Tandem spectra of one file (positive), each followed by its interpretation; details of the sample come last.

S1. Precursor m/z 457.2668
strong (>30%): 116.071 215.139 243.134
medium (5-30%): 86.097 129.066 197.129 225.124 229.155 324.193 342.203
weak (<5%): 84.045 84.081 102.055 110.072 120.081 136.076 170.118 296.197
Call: Ion C21H37N4O7+, likely [M+H]+ of C21H36N4O7; structure open. Class: Carboxylic acids and derivatives. Confidence 0.92. tR 132 s.
Assigned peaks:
86.097: C5H12N+
102.055: C4H8NO2+
116.071: C5H10NO2+
129.066: C5H9N2O2+
197.129: C10H17N2O2+
215.139: C10H19N2O3+
225.124: C11H17N2O3+
229.155: C11H21N2O3+
243.134: C11H19N2O4+
296.197: C15H26N3O3+
324.193: C16H26N3O4+
342.203: C16H28N3O5+
Possible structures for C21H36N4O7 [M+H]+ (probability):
CCC(C)C(NC(=O)C(N)CCC(=O)O)C(=O)NC(C(=O)N1CCCC1C(=O)O)C(C)C (in silico) 0.08
CC(C)CC(NC(=O)C(N)CCC(=O)O)C(=O)NC(C(=O)N1CCCC1C(=O)O)C(C)C (in silico) 0.06
not listed 0.86

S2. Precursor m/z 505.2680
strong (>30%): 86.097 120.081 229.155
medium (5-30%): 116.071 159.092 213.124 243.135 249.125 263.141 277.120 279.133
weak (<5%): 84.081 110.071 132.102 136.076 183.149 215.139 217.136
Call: Ion C25H37N4O7+, likely [M+H]+ of C25H36N4O7; structure open. Confidence 0.96. tR 137 s.
Assigned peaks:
84.081: C5H10N+
86.097: C5H12N+
116.071: C5H10NO2+
120.081: C8H10N+
136.076: C8H10NO+
159.092: C10H11N2+
183.149: C10H19N2O+
213.124: C10H17N2O3+
215.139: C10H19N2O3+
229.155: C11H21N2O3+
243.135: C11H19N2O4+
249.125: C13H17N2O3+
277.120: C14H17N2O4+
279.133: C14H19N2O4+
Possible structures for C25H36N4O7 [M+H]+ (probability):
CCC(C)C(NC(=O)C1CCCN1C(=O)C(Cc1ccccc1)NC(=O)C(N)CCC(=O)O)C(=O)O (in silico) 0.05
CCC(C)C(NC(=O)C1CCCN1C(=O)C(CCC(=O)O)NC(=O)C(N)Cc1ccccc1)C(=O)O (in silico) 0.04
CC(C)CC(NC(=O)C1CCCN1C(=O)C(CCC(=O)O)NC(=O)C(N)Cc1ccccc1)C(=O)O (in silico) 0.03
CC(C)CC(NC(=O)C1CCCN1C(=O)C(Cc1ccccc1)NC(=O)C(N)CCC(=O)O)C(=O)O (in silico) 0.03
not listed 0.85

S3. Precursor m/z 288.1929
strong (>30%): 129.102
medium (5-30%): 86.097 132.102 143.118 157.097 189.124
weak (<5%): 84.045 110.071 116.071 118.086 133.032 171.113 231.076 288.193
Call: Ion C13H26N3O4+, likely [M+H]+ of C13H25N3O4; structure open. Confidence 0.96. tR 126 s.
Assigned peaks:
86.097: C5H12N+
129.102: C6H13N2O+
132.102: C6H14NO2+
143.118: C7H15N2O+
157.097: C7H13N2O2+
189.124: C8H17N2O3+ (loss of C5H9NO)
288.193: C13H26N3O4+ precursor
Possible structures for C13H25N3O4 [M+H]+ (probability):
Gly-Val-Leu, CC(C)CC(NC(=O)C(NC(=O)CN)C(C)C)C(=O)O 0.32
Gly-Val-Ile, CCC(C)C(NC(=O)C(NC(=O)CN)C(C)C)C(=O)O 0.07
not listed 0.61

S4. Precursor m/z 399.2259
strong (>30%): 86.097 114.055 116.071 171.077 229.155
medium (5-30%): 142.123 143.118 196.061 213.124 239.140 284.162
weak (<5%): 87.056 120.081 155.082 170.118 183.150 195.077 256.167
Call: Ion C18H31N4O6+, likely [M+H]+ of C18H30N4O6; structure open. Confidence 0.97. tR 133 s.
Assigned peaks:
86.097: C5H12N+
87.056: C3H7N2O+
114.055: C5H8NO2+
116.071: C5H10NO2+
142.123: C8H16NO+
143.118: C7H15N2O+
155.082: C7H11N2O2+
171.077: C7H11N2O3+
196.061: C9H10NO4+
213.124: C10H17N2O3+
229.155: C11H21N2O3+
239.140: C12H19N2O3+
256.167: C12H22N3O3+

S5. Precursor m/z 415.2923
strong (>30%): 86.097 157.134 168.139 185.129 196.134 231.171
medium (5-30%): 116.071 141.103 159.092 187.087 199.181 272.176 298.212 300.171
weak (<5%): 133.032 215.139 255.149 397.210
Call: Ion C20H39N4O5+, likely [M+H]+ of C20H38N4O5; structure open. Class: Polypeptides. Confidence 0.91. tR 140 s.
Assigned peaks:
86.097: C5H12N+
116.071: C5H10NO2+
141.103: C7H13N2O+
157.134: C8H17N2O+
159.092: C10H11N2+
168.139: C10H18NO+
185.129: C9H17N2O2+
187.087: C11H11N2O+
196.134: C11H18NO2+
199.181: C11H23N2O+
215.139: C10H19N2O3+
231.171: C11H23N2O3+
272.176: C18H24O2+•
298.212: C15H28N3O3+

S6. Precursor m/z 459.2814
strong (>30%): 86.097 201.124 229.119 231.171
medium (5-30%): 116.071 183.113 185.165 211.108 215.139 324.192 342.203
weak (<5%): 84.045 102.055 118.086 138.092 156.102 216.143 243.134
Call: Ion C21H39N4O7+, likely [M+H]+ of C21H38N4O7; structure open. Confidence 0.96. tR 131 s.
Assigned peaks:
86.097: C5H12N+
102.055: C4H8NO2+
116.071: C5H10NO2+
118.086: C5H12NO2+
183.113: C9H15N2O2+
185.165: C10H21N2O+
201.124: C9H17N2O3+
211.108: C10H15N2O3+
215.139: C10H19N2O3+
229.119: C10H17N2O4+
231.171: C11H23N2O3+
324.192: C16H26N3O4+
342.203: C16H28N3O5+
Possible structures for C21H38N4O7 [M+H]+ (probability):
CC(C)CC(NC(=O)C(NC(=O)C(N)CCC(=O)O)C(C)C)C(=O)NC(C(=O)O)C(C)C (in silico) 0.16
not listed 0.84

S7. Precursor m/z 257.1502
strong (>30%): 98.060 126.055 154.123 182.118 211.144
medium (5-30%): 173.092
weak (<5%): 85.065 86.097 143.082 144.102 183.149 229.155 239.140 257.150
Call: Ion C12H21N2O4+, likely [M+H]+ of C12H20N2O4; structure open. Class: Carboxylic acids and derivatives. Confidence 0.88. tR 135 s.
Assigned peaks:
98.060: C5H8NO+
126.055: C6H8NO2+
154.123: C9H16NO+
173.092: C7H13N2O3+ (loss of C5H8O)
182.118: C10H16NO2+ (loss of C2H5NO2)
211.144: C11H19N2O2+ (loss of CH2O2)
257.150: C12H21N2O4+ precursor
Possible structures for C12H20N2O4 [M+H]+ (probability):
CCC(C)C(NC(=O)CN1CCCC1=O)C(=O)O 0.16
CCC(C)C(NC(=O)C1CCCN1C=O)C(=O)O (in silico) 0.12
not listed 0.72

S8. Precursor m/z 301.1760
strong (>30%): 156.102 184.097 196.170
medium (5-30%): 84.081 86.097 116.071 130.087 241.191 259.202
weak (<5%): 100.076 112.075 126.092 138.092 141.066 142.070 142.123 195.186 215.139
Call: Ion formula probably C14H25N2O5+. This ion alone may not settle the call. Confidence 0.73. tR 130 s.
Assigned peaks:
84.081: C5H10N+
86.097: C5H12N+
100.076: C5H10NO+
116.071: C5H10NO2+
130.087: C6H12NO2+
142.123: C8H16NO+
156.102: C8H14NO2+
184.097: C9H14NO3+
196.170: C12H22NO+

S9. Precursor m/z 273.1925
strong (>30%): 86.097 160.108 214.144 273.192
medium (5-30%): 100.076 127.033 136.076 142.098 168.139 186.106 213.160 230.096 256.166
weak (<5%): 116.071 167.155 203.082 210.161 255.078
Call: Ion C12H25N4O3+, likely [M+H]+ of C12H24N4O3; structure open. Class: Carboxylic acids and derivatives. Confidence 0.96. tR 127 s.
Assigned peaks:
86.097: C5H12N+
100.076: C5H10NO+
116.071: C5H10NO2+
136.076: C8H10NO+
142.098: C6H12N3O+
160.108: C6H14N3O2+
167.155: C10H19N2+
168.139: C10H18NO+
210.161: C11H20N3O+ (loss of CH5NO2)
213.160: C11H21N2O2+ (loss of CH4N2O)
214.144: C11H20NO3+ (loss of CH5N3)
256.166: C12H22N3O3+ (loss of NH3)
273.192: C12H25N4O3+ precursor
Possible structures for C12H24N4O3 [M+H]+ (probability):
CCC(C)C(NC(=O)CCCCNC(=N)N)C(=O)O (in silico) 0.11
CC(C)CC(NC(=O)CCCCNC(=N)N)C(=O)O (in silico) 0.08
not listed 0.81

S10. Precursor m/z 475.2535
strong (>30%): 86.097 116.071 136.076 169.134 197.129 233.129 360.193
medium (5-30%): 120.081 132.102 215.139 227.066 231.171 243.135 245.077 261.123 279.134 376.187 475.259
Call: Ion C24H35N4O6+, likely [M+H]+ of C24H34N4O6; structure open. Class: Polypeptides. Confidence 0.95. tR 128 s.
Assigned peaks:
86.097: C5H12N+
116.071: C5H10NO2+
120.081: C8H10N+
132.102: C6H14NO2+
136.076: C8H10NO+
169.134: C9H17N2O+
197.129: C10H17N2O2+
215.139: C10H19N2O3+
227.066: C9H11N2O5+
231.171: C11H23N2O3+
233.129: C13H17N2O2+
243.135: C11H19N2O4+
245.077: C9H13N2O6+
261.123: C14H17N2O3+
279.134: C14H19N2O4+
360.193: C19H26N3O4+
376.187: C19H26N3O5+ (loss of C5H9NO)
475.259: C24H35N4O6+ precursor
Possible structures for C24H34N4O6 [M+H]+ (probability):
CC(C)C(N)C(=O)N1CCCC1C(=O)NC(Cc1ccc(O)cc1)C(=O)N1CCCC1C(=O)O (in silico) 0.23
not listed 0.77

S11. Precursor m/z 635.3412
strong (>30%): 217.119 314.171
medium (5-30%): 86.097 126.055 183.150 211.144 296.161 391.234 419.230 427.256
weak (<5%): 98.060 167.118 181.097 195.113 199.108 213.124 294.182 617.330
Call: Ion C30H47N6O9+, likely [M+H]+ of C30H46N6O9; structure open. Class: Polypeptides. Confidence 0.94. tR 131 s.
Assigned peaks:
86.097: C5H12N+
98.060: C5H8NO+
126.055: C6H8NO2+
183.150: C10H19N2O+
195.113: C10H15N2O2+
199.108: C9H15N2O3+
211.144: C11H19N2O2+
217.119: C9H17N2O4+
296.161: C14H22N3O4+
314.171: C14H24N3O5+
427.256: C20H35N4O6+
617.330: C30H45N6O8+ (loss of H2O)
Possible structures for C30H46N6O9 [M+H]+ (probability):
CC(C)CC(NC(=O)C1CCCN1C(=O)C1CCC(=O)N1)C(=O)N1CCCC1C(=O)N1CCCC1C(=O)NC(C(=O)O)C(C)O (in silico) 0.13
CCC(C)C(NC(=O)C1CCCN1C(=O)C1CCC(=O)N1)C(=O)N1CCCC1C(=O)N1CCCC1C(=O)NC(C(=O)O)C(C)O (in silico) 0.03
not listed 0.84

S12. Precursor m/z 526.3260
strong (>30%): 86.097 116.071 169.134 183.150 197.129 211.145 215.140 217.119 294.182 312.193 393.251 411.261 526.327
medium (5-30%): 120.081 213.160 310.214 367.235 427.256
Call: Ion C25H44N5O7+, likely [M+H]+ of C25H43N5O7; structure open. Class: Polypeptides. Confidence 0.97. tR 137 s.
Assigned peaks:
86.097: C5H12N+
116.071: C5H10NO2+
120.081: C8H10N+
169.134: C9H17N2O+
183.150: C10H19N2O+
197.129: C10H17N2O2+
211.145: C11H19N2O2+
213.160: C11H21N2O2+
215.140: C10H19N2O3+
217.119: C9H17N2O4+
294.182: C15H24N3O3+
312.193: C15H26N3O4+
367.235: C18H31N4O4+
393.251: C20H33N4O4+
411.261: C20H35N4O5+
427.256: C20H35N4O6+ (loss of C5H9NO)
526.327: C25H44N5O7+ precursor

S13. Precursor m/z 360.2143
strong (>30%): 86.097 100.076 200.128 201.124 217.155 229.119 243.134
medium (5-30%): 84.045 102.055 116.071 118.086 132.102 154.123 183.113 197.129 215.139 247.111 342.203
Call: Ion C16H30N3O6+, likely [M+H]+ of C16H29N3O6; structure open. Confidence 0.97. tR 127 s.
Assigned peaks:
84.045: C4H6NO+
86.097: C5H12N+
100.076: C5H10NO+
102.055: C4H8NO2+
116.071: C5H10NO2+
118.086: C5H12NO2+
132.102: C6H14NO2+
154.123: C9H16NO+
183.113: C9H15N2O2+
197.129: C10H17N2O2+
200.128: C10H18NO3+
201.124: C9H17N2O3+
215.139: C10H19N2O3+
217.155: C10H21N2O3+
229.119: C10H17N2O4+
243.134: C11H19N2O4+
342.203: C16H28N3O5+ (loss of H2O)

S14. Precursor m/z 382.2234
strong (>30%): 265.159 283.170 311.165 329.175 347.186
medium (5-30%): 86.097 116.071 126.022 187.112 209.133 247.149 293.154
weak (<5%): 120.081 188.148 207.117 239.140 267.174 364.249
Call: Ion C20H32NO6+, likely [M+NH4]+ of C20H28O6; structure open. Confidence 0.94. tR 136 s.
Assigned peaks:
187.112: C13H15O+
207.117: C16H15+
209.133: C16H17+
247.149: C19H19+
265.159: C19H21O+
267.174: C19H23O+
283.170: C19H23O2+ (loss of CH9NO4)
293.154: C20H21O2+ (loss of H11NO4)
311.165: C20H23O3+ (loss of H9NO3)
329.175: C20H25O4+ (loss of 2 H2O + NH3)
347.186: C20H27O5+ (loss of H2O + NH3)

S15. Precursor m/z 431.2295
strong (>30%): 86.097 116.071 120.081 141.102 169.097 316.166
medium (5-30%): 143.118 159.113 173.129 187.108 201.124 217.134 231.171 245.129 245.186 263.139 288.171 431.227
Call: Ion C22H31N4O5+, likely [M+H]+ of C22H30N4O5; structure open. Class: Polypeptides. Confidence 0.95. tR 135 s.
Assigned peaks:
86.097: C5H12N+
116.071: C5H10NO2+
120.081: C8H10N+
141.102: C7H13N2O+
143.118: C7H15N2O+
159.113: C7H15N2O2+
169.097: C8H13N2O2+
173.129: C8H17N2O2+
187.108: C8H15N2O3+
201.124: C9H17N2O3+
217.134: C13H17N2O+
231.171: C11H23N2O3+
245.129: C14H17N2O2+
245.186: C12H25N2O3+
263.139: C14H19N2O3+
288.171: C16H22N3O2+
316.166: C17H22N3O3+
431.227: C22H31N4O5+ precursor
Possible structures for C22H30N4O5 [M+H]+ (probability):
CC(N)C(=O)N1CCCC1C(=O)NC(Cc1ccccc1)C(=O)N1CCCC1C(=O)O (in silico) 0.22
not listed 0.78

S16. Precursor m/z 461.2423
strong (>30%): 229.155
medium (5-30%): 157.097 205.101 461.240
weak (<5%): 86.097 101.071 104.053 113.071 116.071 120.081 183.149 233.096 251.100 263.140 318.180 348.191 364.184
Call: Composition C20H37N4O6S+; not identified further. Class: Carboxylic acids and derivatives. Confidence 0.99. tR 138 s.
Assigned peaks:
157.097: C7H13N2O2+
229.155: C11H21N2O3+
461.240: C20H37N4O6S+ precursor

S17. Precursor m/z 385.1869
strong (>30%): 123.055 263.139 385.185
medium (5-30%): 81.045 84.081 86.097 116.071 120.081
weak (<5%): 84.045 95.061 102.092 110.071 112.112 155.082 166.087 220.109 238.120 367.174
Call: Ion C20H25N4O4+, likely [M+H]+ of C20H24N4O4; structure open. Confidence 0.95. tR 134 s.
Assigned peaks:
81.045: C4H5N2+
84.081: C5H10N+
86.097: C5H12N+
102.092: C5H12NO+
116.071: C5H10NO2+
120.081: C8H10N+
123.055: C6H7N2O+
238.120: C11H16N3O3+
263.139: C14H19N2O3+
385.185: C20H25N4O4+ precursor
Possible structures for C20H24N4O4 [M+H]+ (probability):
O=C(O)C(Cc1ccccc1)NC(=O)C1CCCN1C(=O)CCc1cnc[nH]1 (in silico) 0.16
not listed 0.84

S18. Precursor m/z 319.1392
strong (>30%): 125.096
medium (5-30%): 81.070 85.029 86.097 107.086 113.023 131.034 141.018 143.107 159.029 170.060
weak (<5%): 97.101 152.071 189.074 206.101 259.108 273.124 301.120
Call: Composition C14H23O8+; not identified further. Confidence 0.99. tR 135 s.
Assigned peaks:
81.070: C6H9+
85.029: C4H5O2+
107.086: C8H11+
113.023: C5H5O3+
125.096: C8H13O+
131.034: C5H7O4+
141.018: C6H5O4+
143.107: C8H15O2+
159.029: C6H7O5+

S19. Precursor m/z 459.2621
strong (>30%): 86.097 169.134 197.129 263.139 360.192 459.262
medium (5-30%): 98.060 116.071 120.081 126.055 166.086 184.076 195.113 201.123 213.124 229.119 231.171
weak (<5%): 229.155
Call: Ion C24H35N4O5+, likely [M+H]+ of C24H34N4O5; structure open. Class: Polypeptides. Confidence 0.97. tR 136 s.
Assigned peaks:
86.097: C5H12N+
98.060: C5H8NO+
116.071: C5H10NO2+
120.081: C8H10N+
126.055: C6H8NO2+
166.086: C9H12NO2+
169.134: C9H17N2O+
184.076: C12H10NO+
195.113: C10H15N2O2+
197.129: C10H17N2O2+
201.123: C9H17N2O3+
213.124: C10H17N2O3+
229.119: C10H17N2O4+
229.155: C11H21N2O3+
231.171: C11H23N2O3+
263.139: C14H19N2O3+
360.192: C19H26N3O4+ (loss of C5H9NO)
459.262: C24H35N4O5+ precursor
Possible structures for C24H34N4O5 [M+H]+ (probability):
CC(C)C(N)C(=O)N1CCCC1C(=O)N1CCCC1C(=O)NC(Cc1ccccc1)C(=O)O (in silico) 0.21
not listed 0.79

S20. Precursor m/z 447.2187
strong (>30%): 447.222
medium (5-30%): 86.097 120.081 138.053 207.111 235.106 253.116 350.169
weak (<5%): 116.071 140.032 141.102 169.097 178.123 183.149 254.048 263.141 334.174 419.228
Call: Ion C20H32N4NaO6+, likely [M+Na]+ of C20H32N4O6; structure open. Confidence 0.93. tR 139 s.
Assigned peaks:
86.097: C5H12N+
116.071: C5H10NO2+
120.081: C8H10N+
138.053: C5H9NNaO2+
140.032: C4H7NNaO3+
141.102: C7H13N2O+
169.097: C8H13N2O2+
178.123: C11H16NO+
183.149: C10H19N2O+
207.111: C9H16N2NaO2+
235.106: C10H16N2NaO3+
253.116: C10H18N2NaO4+
263.141: C17H20NaO+
334.174: C15H25N3NaO4+
350.169: C15H25N3NaO5+ (loss of C5H7NO)
419.228: C19H32N4NaO5+ (loss of CO)
447.222: C20H32N4NaO6+ precursor

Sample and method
Organism or sample type: Mus musculus
MS platform: Q Exactive
Run details: material: feces
Dataset: IHCair BSH mouse fecal QE
Accession: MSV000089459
